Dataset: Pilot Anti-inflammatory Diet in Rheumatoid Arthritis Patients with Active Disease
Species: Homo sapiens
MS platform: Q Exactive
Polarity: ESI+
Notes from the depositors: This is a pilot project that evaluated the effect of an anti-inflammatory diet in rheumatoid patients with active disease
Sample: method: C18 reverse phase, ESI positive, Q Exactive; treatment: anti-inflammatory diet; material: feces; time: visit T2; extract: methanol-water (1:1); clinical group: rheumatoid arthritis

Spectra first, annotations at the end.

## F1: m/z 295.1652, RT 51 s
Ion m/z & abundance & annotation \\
295.1653 & 100 & C15H23N2O4+ precursor \\
101.0602 & 33 & C5H9O2+ loss of C10H14N2O2 \\
177.1023 & 29 & C10H13N2O+ loss of C5H10O3 \\
55.0551 & 19 & C4H7+ \\
195.1131 & 19 & C10H15N2O2+ loss of C5H8O2 \\
149.1075 & 14 & C9H13N2+ loss of C6H10O4 \\
83.0498 & 10 & C5H7O+ \\
59.0499 & 4 & C3H7O+ \\
84.0814 & 3 & C5H10N+ \\
86.0970 & 3 & C5H12N+ \\
129.1025 & 2 & C6H13N2O+ loss of C9H10O3 \\
120.0810 & 2 & C8H10N+ loss of C7H13NO4 \\
114.0664 & 2 &  \\
70.0659 & 1 & C4H8N+ \\
## F2: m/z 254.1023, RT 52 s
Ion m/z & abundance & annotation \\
154.0500 & 100 & C7H8NO3+ loss of C5H8O2 \\
140.0343 & 99 & C6H6NO3+ loss of C6H10O2 \\
101.0602 & 37 & C5H9O2+ loss of C7H7NO3 \\
254.0999 & 23 & C12H16NO5+ precursor \\
55.0550 & 17 & C4H7+ loss of C8H9NO5 \\
218.1288 & 14 &  \\
236.1298 & 14 &  \\
84.0815 & 12 & C5H10N+ loss of C7H6O5 \\
112.0399 & 10 & C5H6NO2+ loss of C7H10O3 \\
136.0760 & 9 & C8H10NO+ loss of C4H6O4 \\
236.1033 & 9 &  \\
83.0499 & 7 & C5H7O+ loss of C7H9NO4 \\
195.1133 & 5 &  \\
86.0971 & 4 &  \\
## F3: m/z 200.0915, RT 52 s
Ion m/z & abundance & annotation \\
154.0864 & 100 & C8H12NO2+ loss of CH2O2 \\
126.0916 & 35 & C7H12NO+ loss of C2H2O3 \\
200.0920 & 30 & C9H14NO4+ precursor \\
165.0544 & 28 & C9H9O3+ loss of H2O + NH3 \\
86.0971 & 27 & C5H12N+ loss of C4H2O4 \\
114.0666 & 26 &  \\
183.0652 & 23 & C9H11O4+ loss of NH3 \\
182.0816 & 19 & C9H12NO3+ loss of H2O \\
72.0815 & 17 & C4H10N+ loss of C5H4O4 \\
84.0815 & 16 & C5H10N+ loss of C4H4O4 \\
129.1027 & 13 &  \\
140.0705 & 13 & C7H10NO2+ loss of C2H4O2 \\
137.0596 & 13 & C8H9O2+ loss of CH5NO2 \\
154.0327 & 12 &  \\

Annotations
F1 (295.1652): Composition C15H23N2O4+; not identified further.
F2 (254.1023): Composition C12H16NO5+; not identified further.
F3 (200.0915): Composition C9H14NO4+; not identified further.
Possible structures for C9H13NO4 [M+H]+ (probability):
  1-(2-oxobutanoyl)pyrrolidine-2-carboxylic acid, CCC(=O)C(=O)N1CCCC1C(=O)O: 0.07
  3-methyl-2-(prop-2-ynoxycarbonylamino)butanoic acid, C#CCOC(=O)NC(C(=O)O)C(C)C: 0.03
  something else: 0.90
